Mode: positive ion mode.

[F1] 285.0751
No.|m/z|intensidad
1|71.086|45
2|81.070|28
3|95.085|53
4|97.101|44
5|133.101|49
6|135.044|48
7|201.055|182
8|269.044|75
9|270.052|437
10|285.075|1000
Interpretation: C16H13O5+; most likely C16H12O5 as [M+H]+. No structure assigned. Estimated probability 1.00. Elutes at 316 s.
Peaks: 135.044 C8H7O2+; 201.055 C12H9O3+ loss of C4H4O2; 269.044 C15H9O5+ loss of CH4; 270.052 C15H10O5+•; 285.075 precursor
Structure candidates for C16H12O5 [M+H]+, most likely first: Galangin 3-methyl ether, COc1c(-c2ccccc2)oc2cc(O)cc(O)c2c1=O: 0.17; Bauhiniastatin 1, COc1c(C)c(=O)c2oc3cccc(O)c3ccc=2c1=O: 0.04; other: 0.79

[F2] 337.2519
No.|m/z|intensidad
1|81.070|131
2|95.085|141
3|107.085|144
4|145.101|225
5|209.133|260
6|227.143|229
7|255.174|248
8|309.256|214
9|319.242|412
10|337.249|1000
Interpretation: No confident match or formula. Elutes at 325 s.

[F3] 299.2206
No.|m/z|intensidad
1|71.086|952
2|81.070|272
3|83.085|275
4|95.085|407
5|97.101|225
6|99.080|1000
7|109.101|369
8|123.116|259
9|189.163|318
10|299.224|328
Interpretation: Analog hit: MG 12:0 | [M+H-H2O]+ | delta +42.0106 | +C2H2O. Ion formula C17H31O4+. The scaffold is a hypothesis. Elutes at 316 s.
Peaks: 71.086 C5H11+; 81.070 C6H9+; 83.085 C6H11+; 95.085 C7H11+; 97.101 C7H13+; 99.080 C6H11O+; 109.101 C8H13+; 123.116 C9H15+; 299.224 precursor

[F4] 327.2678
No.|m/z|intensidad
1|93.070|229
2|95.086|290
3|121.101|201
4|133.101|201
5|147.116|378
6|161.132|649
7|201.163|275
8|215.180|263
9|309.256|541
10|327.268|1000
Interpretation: Ion formula C23H35O+; adduct and structure open. Likely class: Steroids and steroid derivatives. Estimated probability 1.00. Elutes at 312 s.
Peaks: 93.070 C7H9+; 95.086 C7H11+; 121.101 C9H13+; 133.101 C10H13+; 147.116 C11H15+; 161.132 C12H17+; 201.163 C15H21+; 215.180 C16H23+; 327.268 precursor
Structure candidates for C23H34O [M+H]+, most likely first: C=C1C=CCC23CCC4C(CCC5CC(O)CCC54C)C2CCC13: 0.07; C#CC(C)C1CCC2C3CC=C4CC(O)CCC4(C)C3CCC12C: 0.06; CC1CC(O)CC2CCC3=C4CCC5CCCCC5C4=CCC3C12: 0.03; other: 0.84

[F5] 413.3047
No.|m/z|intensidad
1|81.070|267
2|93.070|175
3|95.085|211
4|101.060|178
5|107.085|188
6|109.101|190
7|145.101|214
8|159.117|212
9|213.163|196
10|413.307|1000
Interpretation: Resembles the [M+H]+ spectrum of Dehydroeburicoic acid (C=C(CCC(C(=O)O)C1CCC2(C)C3=CCC4C(C)(CCC(O)C4(C)C)C3=CCC12C)C(C)C, m/z 469.3676); the precursor differs by -C4H8. Ion C27H41O3+, neutral C27H40O3. The scaffold is a hypothesis. Elutes at 313 s.
Peaks: 81.070 C6H9+; 93.070 C7H9+; 95.085 C7H11+; 107.085 C8H11+; 109.101 C8H13+; 145.101 C11H13+; 159.117 C12H15+; 213.163 C16H21+; 413.307 precursor

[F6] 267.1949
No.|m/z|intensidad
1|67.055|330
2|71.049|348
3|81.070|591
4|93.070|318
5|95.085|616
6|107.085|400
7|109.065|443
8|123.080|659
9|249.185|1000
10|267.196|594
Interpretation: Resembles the [M+H-H2O]+ spectrum of FA 18:3;O2 (m/z 293.2111); the precursor differs by -C2H2. Ion formula C16H27O3+. The formula is firmer than the structure. Elutes at 312 s.
Peaks: 67.055 C5H7+; 71.049 C4H7O+; 81.070 C6H9+; 93.070 C7H9+; 95.085 C7H11+; 107.085 C8H11+; 109.065 C7H9O+; 123.080 C8H11O+; 249.185 C16H25O2+ loss of H2O; 267.196 precursor

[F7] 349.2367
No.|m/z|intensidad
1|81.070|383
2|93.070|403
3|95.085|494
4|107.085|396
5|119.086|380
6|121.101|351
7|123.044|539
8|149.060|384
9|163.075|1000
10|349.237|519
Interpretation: C21H33O4+; most likely C21H32O4 as [M+H]+. No structure assigned. Estimated probability 0.85. Elutes at 310 s.
Peaks: 81.070 C6H9+; 93.070 C7H9+; 95.085 C7H11+; 107.085 C8H11+; 119.086 C9H11+; 121.101 C9H13+; 123.044 C7H7O2+; 149.060 C9H9O2+; 163.075 C10H11O2+; 349.237 precursor
Structure candidates for C21H32O4 [M+H]+, most likely first: Alfadolone, CC12CC(=O)C3C(CCC4CC(O)CCC43C)C1CCC2C(=O)CO: 0.14; other: 0.86

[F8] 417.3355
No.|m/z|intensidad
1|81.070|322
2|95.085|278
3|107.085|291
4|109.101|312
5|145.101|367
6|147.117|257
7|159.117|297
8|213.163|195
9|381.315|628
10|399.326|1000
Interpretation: Ion formula C27H45O3+; adduct and structure open. Likely class: Steroids and steroid derivatives. Estimated probability 1.00. Elutes at 302 s.
Peaks: 81.070 C6H9+; 95.085 C7H11+; 107.085 C8H11+; 109.101 C8H13+; 145.101 C11H13+; 147.117 C11H15+; 159.117 C12H15+; 213.163 C16H21+; 381.315 C27H41O+ loss of 2 H2O; 399.326 C27H43O2+ loss of H2O

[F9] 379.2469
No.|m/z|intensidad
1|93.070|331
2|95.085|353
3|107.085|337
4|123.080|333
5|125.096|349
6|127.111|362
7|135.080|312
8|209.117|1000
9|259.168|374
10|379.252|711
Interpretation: No confident match or formula. Elutes at 314 s.

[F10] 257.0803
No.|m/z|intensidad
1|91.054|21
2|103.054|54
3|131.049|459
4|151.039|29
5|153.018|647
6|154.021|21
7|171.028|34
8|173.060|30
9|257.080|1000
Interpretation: Putatively Pinocembrin (C15H12O4, [M+H]+): O=C1CC(c2ccccc2)Oc2cc(O)cc(O)c21. (Phenylpropanoids and polyketides > Flavonoids). Elutes at 302 s.
Peaks: 103.054 C8H7+; 131.049 C9H7O+; 151.039 C8H7O3+; 153.018 C7H5O4+; 173.060 C11H9O2+ loss of C4H4O2; 257.080 precursor

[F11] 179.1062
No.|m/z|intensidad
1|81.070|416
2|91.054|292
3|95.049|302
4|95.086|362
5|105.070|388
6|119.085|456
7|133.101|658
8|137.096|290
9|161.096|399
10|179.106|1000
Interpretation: C11H15O2+; most likely C11H14O2 as [M+H]+. No structure assigned. Estimated probability 0.74. Elutes at 331 s.
Peaks: 81.070 C6H9+ loss of C5H6O2; 91.054 C7H7+ loss of C4H8O2; 95.049 C6H7O+ loss of C5H8O; 95.086 C7H11+ loss of C4H4O2; 105.070 C8H9+ loss of C3H6O2; 119.085 C9H11+ loss of C2H4O2; 133.101 C10H13+ loss of CH2O2; 137.096 C9H13O+ loss of C2H2O; 161.096 C11H13O+ loss of H2O; 179.106 precursor
Structure candidates, most likely first: Loliolide, CC1(C)CC(O)CC2(C)OC(=O)C=C12 as [M+H-H2O]+: 0.19; 4a,7-dimethyl-6,8a-dihydro-5H-chromen-2-one, CC1=CC2OC(=O)C=CC2(C)CC1 as [M+H]+: 0.04; other: 0.77

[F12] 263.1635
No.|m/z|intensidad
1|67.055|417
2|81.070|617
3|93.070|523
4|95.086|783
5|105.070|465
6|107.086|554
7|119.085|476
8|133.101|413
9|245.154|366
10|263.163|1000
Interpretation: Ion formula C16H23O3+; adduct and structure open. Estimated probability 1.00. Elutes at 306 s.
Peaks: 67.055 C5H7+; 81.070 C6H9+; 93.070 C7H9+; 95.086 C7H11+; 105.070 C8H9+; 107.086 C8H11+; 119.085 C9H11+; 133.101 C10H13+; 245.154 C16H21O2+ loss of H2O; 263.163 precursor

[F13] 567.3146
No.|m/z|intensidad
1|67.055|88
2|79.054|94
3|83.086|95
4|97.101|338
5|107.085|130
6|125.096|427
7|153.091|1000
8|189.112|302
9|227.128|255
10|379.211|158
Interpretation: Ion formula probably C30H47O10+. Another ion of the same compound would help confirm this. Estimated probability 0.84. Elutes at 335 s.
Peaks: 67.055 C5H7+; 79.054 C6H7+; 83.086 C6H11+; 97.101 C7H13+; 107.085 C8H11+; 125.096 C8H13O+; 153.091 C9H13O2+; 189.112 C9H17O4+; 227.128 C12H19O4+; 379.211 C21H31O6+

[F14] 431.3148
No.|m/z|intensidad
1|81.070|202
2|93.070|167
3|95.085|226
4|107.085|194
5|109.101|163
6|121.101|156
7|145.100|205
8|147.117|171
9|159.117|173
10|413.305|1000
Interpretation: Ion formula C27H43O4+; adduct and structure open. Likely class: Steroids and steroid derivatives. Possibly formed in the source. Estimated probability 1.00. Elutes at 313 s.
Peaks: 81.070 C6H9+; 93.070 C7H9+; 95.085 C7H11+; 107.085 C8H11+; 109.101 C8H13+; 121.101 C9H13+; 145.100 C11H13+; 147.117 C11H15+; 159.117 C12H15+; 413.305 C27H41O3+ loss of H2O

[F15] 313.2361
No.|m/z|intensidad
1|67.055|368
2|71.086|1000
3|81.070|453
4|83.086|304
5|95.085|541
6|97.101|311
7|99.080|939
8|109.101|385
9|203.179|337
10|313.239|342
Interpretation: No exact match. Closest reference: MG 16:1 ([M+H-H2O]+ 311.2581), shifted by +1.9793 (+O -CH2). Ion formula C18H33O4+. The formula is firmer than the structure. Elutes at 335 s.
Peaks: 67.055 C5H7+; 71.086 C5H11+; 81.070 C6H9+; 83.086 C6H11+; 95.085 C7H11+; 97.101 C7H13+; 99.080 C6H11O+; 109.101 C8H13+; 313.239 precursor

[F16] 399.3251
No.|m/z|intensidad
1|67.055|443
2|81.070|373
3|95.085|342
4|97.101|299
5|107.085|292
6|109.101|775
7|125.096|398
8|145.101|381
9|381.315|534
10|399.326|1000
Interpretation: Ion formula C27H43O2+; adduct and structure open. Likely class: Steroids and steroid derivatives. Estimated probability 1.00. Elutes at 302 s.
Peaks: 67.055 C5H7+; 81.070 C6H9+; 95.085 C7H11+; 97.101 C7H13+; 107.085 C8H11+; 109.101 C8H13+; 125.096 C8H13O+; 145.101 C11H13+; 381.315 C27H41O+ loss of H2O; 399.326 precursor

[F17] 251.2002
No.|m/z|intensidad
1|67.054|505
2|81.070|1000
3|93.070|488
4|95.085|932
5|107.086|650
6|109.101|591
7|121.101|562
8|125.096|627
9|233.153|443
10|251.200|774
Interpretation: Ion formula C16H27O2+; adduct and structure open. Estimated probability 1.00. Elutes at 319 s.
Peaks: 67.054 C5H7+; 81.070 C6H9+; 93.070 C7H9+; 95.085 C7H11+; 107.086 C8H11+; 109.101 C8H13+; 121.101 C9H13+; 125.096 C8H13O+; 251.200 precursor

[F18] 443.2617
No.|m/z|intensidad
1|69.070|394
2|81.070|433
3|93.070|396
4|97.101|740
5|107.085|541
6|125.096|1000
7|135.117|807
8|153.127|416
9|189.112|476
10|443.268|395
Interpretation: Ion formula C23H39O8+; adduct and structure open. Estimated probability 0.99. Elutes at 309 s.
Peaks: 69.070 C5H9+; 81.070 C6H9+; 93.070 C7H9+; 97.101 C7H13+; 107.085 C8H11+; 125.096 C8H13O+; 135.117 C10H15+; 153.127 C10H17O+; 189.112 C9H17O4+; 443.268 precursor

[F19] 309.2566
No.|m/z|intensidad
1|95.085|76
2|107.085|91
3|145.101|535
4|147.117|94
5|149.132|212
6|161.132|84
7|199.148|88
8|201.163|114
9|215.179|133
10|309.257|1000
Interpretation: Ion formula C23H33+; adduct and structure open. Possibly formed in the source. Estimated probability 0.97. Elutes at 325 s.
Peaks: 95.085 C7H11+; 107.085 C8H11+; 145.101 C11H13+; 147.117 C11H15+; 149.132 C11H17+; 161.132 C12H17+; 199.148 C15H19+; 201.163 C15H21+; 215.179 C16H23+ loss of C7H10; 309.257 precursor

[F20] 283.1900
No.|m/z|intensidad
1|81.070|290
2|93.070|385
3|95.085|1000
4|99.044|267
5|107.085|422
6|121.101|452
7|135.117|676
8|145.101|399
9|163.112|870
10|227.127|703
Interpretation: Ion formula C16H27O4+; adduct and structure open. Estimated probability 0.99. Elutes at 298 s.
Peaks: 81.070 C6H9+; 93.070 C7H9+; 95.085 C7H11+; 99.044 C5H7O2+; 107.085 C8H11+; 121.101 C9H13+; 135.117 C10H15+; 145.101 C11H13+; 163.112 C11H15O+; 227.127 C12H19O4+ loss of C4H8

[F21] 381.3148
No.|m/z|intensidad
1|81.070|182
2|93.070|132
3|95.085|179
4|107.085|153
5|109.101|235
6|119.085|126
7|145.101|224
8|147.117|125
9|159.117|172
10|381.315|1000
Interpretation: Level 3: related to the [M+H-H2O]+ ion of 24-oxocholesterol (LMST01010133), CC(C)C(=O)CCC(C)C1CCC2C3CC=C4CC(O)CCC4(C)C3CCC12C, with -H2 (-2.0157 Da). Ion formula C27H41O+. Treat the relationship as a lead only. Possibly an in-source product of F16. Elutes at 303 s.
Peaks: 81.070 C6H9+; 93.070 C7H9+; 95.085 C7H11+; 107.085 C8H11+; 109.101 C8H13+; 119.085 C9H11+; 145.101 C11H13+; 147.117 C11H15+; 159.117 C12H15+; 381.315 precursor

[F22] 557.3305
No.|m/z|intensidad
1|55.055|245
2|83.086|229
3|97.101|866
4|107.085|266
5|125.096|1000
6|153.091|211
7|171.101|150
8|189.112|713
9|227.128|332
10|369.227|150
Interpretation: Ion formula C29H49O10+; adduct and structure open. Estimated probability 0.91. Elutes at 327 s.
Peaks: 55.055 C4H7+; 83.086 C6H11+; 97.101 C7H13+; 107.085 C8H11+; 125.096 C8H13O+; 153.091 C9H13O2+; 171.101 C9H15O3+; 189.112 C9H17O4+; 227.128 C12H19O4+; 369.227 C20H33O6+

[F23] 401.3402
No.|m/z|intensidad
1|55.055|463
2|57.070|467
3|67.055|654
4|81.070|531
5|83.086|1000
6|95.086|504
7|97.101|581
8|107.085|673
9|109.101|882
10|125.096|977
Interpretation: Ion formula C27H45O2+; adduct and structure open. Likely class: Steroids and steroid derivatives. Estimated probability 1.00. Elutes at 337 s.
Peaks: 55.055 C4H7+; 57.070 C4H9+; 67.055 C5H7+; 81.070 C6H9+; 83.086 C6H11+; 95.086 C7H11+; 97.101 C7H13+; 107.085 C8H11+; 109.101 C8H13+; 125.096 C8H13O+

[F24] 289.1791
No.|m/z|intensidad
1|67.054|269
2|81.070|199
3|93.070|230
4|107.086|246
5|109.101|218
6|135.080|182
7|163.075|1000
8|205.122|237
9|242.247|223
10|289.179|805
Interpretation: Ion formula C18H25O3+; adduct and structure open. Estimated probability 1.00. Elutes at 303 s.
Peaks: 67.054 C5H7+; 81.070 C6H9+; 93.070 C7H9+; 107.086 C8H11+; 109.101 C8H13+; 135.080 C9H11O+; 163.075 C10H11O2+; 205.122 C13H17O2+ loss of C5H8O; 289.179 precursor

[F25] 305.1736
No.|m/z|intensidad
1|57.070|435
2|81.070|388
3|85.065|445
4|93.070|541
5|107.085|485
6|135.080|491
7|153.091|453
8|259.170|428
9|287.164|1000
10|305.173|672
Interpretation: Ion formula C18H25O4+; adduct and structure open. Estimated probability 1.00. Elutes at 335 s.
Peaks: 57.070 C4H9+; 81.070 C6H9+; 85.065 C5H9O+; 93.070 C7H9+; 107.085 C8H11+; 135.080 C9H11O+; 153.091 C9H13O2+; 259.170 C17H23O2+ loss of CH2O2; 287.164 C18H23O3+ loss of H2O; 305.173 precursor

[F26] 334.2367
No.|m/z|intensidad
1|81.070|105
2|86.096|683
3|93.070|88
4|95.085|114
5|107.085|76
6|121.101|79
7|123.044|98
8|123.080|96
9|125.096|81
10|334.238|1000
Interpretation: Ion formula C20H32NO3+; adduct and structure open. Estimated probability 1.00. Elutes at 329 s.
Peaks: 81.070 C6H9+; 86.096 C5H12N+; 93.070 C7H9+; 95.085 C7H11+; 107.085 C8H11+; 121.101 C9H13+; 123.044 C7H7O2+; 123.080 C8H11O+; 125.096 C8H13O+; 334.238 precursor

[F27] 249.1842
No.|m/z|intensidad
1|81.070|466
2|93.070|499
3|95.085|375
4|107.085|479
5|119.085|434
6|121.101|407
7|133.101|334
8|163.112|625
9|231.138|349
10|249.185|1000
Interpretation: Ion formula C16H25O2+; adduct and structure open. Estimated probability 1.00. Elutes at 320 s.
Peaks: 81.070 C6H9+; 93.070 C7H9+; 95.085 C7H11+; 107.085 C8H11+; 119.085 C9H11+; 121.101 C9H13+; 133.101 C10H13+; 163.112 C11H15O+ loss of C5H10O; 249.185 precursor

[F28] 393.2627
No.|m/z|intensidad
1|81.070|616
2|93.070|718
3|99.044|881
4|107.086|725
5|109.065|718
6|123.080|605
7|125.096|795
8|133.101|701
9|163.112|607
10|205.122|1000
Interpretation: Ion formula C23H37O5+; adduct and structure open. Estimated probability 0.98. Elutes at 303 s.
Peaks: 81.070 C6H9+; 93.070 C7H9+; 99.044 C5H7O2+; 107.086 C8H11+; 109.065 C7H9O+; 123.080 C8H11O+; 125.096 C8H13O+; 133.101 C10H13+; 163.112 C11H15O+; 205.122 C13H17O2+

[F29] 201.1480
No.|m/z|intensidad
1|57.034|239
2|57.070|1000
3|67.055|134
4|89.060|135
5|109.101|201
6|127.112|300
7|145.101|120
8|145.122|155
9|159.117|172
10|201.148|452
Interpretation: Ion formula C11H21O3+; adduct and structure open. Estimated probability 1.00. Elutes at 340 s.
Peaks: 57.034 C3H5O+; 57.070 C4H9+; 67.055 C5H7+; 109.101 C8H13+ loss of C3H8O3; 127.112 C8H15O+ loss of C3H6O2; 145.122 C8H17O2+ loss of C3H4O; 201.148 precursor

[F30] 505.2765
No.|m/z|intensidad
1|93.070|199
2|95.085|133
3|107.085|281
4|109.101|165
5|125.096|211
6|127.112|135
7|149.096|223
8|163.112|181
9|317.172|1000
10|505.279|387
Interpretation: C26H42NaO8+; most likely C26H42O8 as [M+Na]+. No structure assigned. Estimated probability 0.93. Elutes at 330 s.
Peaks: 93.070 C7H9+; 95.085 C7H11+; 107.085 C8H11+; 109.101 C8H13+; 125.096 C8H13O+; 127.112 C8H15O+; 149.096 C10H13O+; 163.112 C11H15O+; 317.172 C17H26NaO4+; 505.279 precursor

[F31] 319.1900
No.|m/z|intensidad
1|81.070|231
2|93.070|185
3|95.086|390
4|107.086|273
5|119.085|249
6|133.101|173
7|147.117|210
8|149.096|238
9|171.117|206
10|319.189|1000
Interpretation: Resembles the [M+H-H2O]+ spectrum of FA 18:4;O (m/z 275.2006); the precursor differs by +CO2. That gives C19H27O4+. The link is tentative. Elutes at 323 s.
Peaks: 81.070 C6H9+; 93.070 C7H9+; 95.086 C7H11+; 107.086 C8H11+; 119.085 C9H11+; 133.101 C10H13+; 147.117 C11H15+; 149.096 C10H13O+; 171.117 C13H15+; 319.189 precursor

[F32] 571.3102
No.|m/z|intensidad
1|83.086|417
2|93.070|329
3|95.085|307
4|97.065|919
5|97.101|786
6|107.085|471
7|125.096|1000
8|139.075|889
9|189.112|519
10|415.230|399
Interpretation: Ion formula probably C29H47O11+. Estimated probability 0.81. Elutes at 299 s.
Peaks: 83.086 C6H11+; 93.070 C7H9+; 95.085 C7H11+; 97.065 C6H9O+; 97.101 C7H13+; 107.085 C8H11+; 125.096 C8H13O+; 139.075 C8H11O2+; 189.112 C9H17O4+

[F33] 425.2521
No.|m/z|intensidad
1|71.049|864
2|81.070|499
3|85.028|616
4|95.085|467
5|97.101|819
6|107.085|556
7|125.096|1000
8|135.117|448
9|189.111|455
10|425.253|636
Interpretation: Ion formula probably C23H37O7+. Another ion of the same compound would help confirm this. Estimated probability 0.77. Elutes at 307 s.
Peaks: 71.049 C4H7O+; 81.070 C6H9+; 85.028 C4H5O2+; 95.085 C7H11+; 97.101 C7H13+; 107.085 C8H11+; 125.096 C8H13O+; 135.117 C10H15+; 189.111 C9H17O4+; 425.253 precursor

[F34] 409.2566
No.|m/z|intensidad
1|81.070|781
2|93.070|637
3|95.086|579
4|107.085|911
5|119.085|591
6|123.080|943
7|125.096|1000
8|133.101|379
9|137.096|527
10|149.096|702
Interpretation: Not annotated. Elutes at 297 s.

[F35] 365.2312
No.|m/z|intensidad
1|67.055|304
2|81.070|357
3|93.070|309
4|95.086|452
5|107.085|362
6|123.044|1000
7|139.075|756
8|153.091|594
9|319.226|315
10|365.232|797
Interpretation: Ion formula C21H33O5+; adduct and structure open. Estimated probability 0.98. Elutes at 322 s.
Peaks: 67.055 C5H7+; 81.070 C6H9+; 93.070 C7H9+; 95.086 C7H11+; 107.085 C8H11+; 123.044 C7H7O2+; 139.075 C8H11O2+; 153.091 C9H13O2+; 319.226 C20H31O3+ loss of CH2O2; 365.232 precursor

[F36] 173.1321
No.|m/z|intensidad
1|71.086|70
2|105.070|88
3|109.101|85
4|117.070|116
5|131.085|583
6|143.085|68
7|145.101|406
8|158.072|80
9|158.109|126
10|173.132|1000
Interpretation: Ion formula C13H17+; adduct and structure open. Estimated probability 1.00. Elutes at 298 s.
Peaks: 71.086 C5H11+; 105.070 C8H9+ loss of C5H8; 109.101 C8H13+ loss of C5H4; 117.070 C9H9+ loss of C4H8; 131.085 C10H11+ loss of C3H6; 143.085 C11H11+ loss of C2H6; 145.101 C11H13+ loss of C2H4; 158.109 C12H14+•; 173.132 precursor

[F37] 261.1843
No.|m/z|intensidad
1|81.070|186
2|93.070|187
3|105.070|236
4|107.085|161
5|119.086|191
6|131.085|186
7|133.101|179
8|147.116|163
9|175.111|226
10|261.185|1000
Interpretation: Ion formula C17H25O2+; adduct and structure open. Estimated probability 1.00. Elutes at 309 s.
Peaks: 81.070 C6H9+; 93.070 C7H9+; 105.070 C8H9+; 107.085 C8H11+; 119.086 C9H11+; 131.085 C10H11+; 133.101 C10H13+; 147.116 C11H15+; 175.111 C12H15O+ loss of C5H10O; 261.185 precursor

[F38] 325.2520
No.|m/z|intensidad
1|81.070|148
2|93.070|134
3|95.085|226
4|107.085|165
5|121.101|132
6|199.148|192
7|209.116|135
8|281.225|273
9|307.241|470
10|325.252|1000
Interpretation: Ion formula C23H33O+; adduct and structure open. Estimated probability 0.95. Elutes at 306 s.
Peaks: 81.070 C6H9+; 93.070 C7H9+; 95.085 C7H11+; 107.085 C8H11+; 121.101 C9H13+; 199.148 C15H19+; 281.225 C21H29+ loss of C2H4O; 307.241 C23H31+ loss of H2O; 325.252 precursor

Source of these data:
Organism or sample type: Homo sapiens
Instrument: Q Exactive
Material: stool
Time: visit 2
Extract: ethanol-water (9:1)
Treatment: sleep restriction/sleep loss
Method: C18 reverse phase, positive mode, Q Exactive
Title: ONR Primary - Stool
Tags: metabolomics, GNPS, Humans, Sleep
Repository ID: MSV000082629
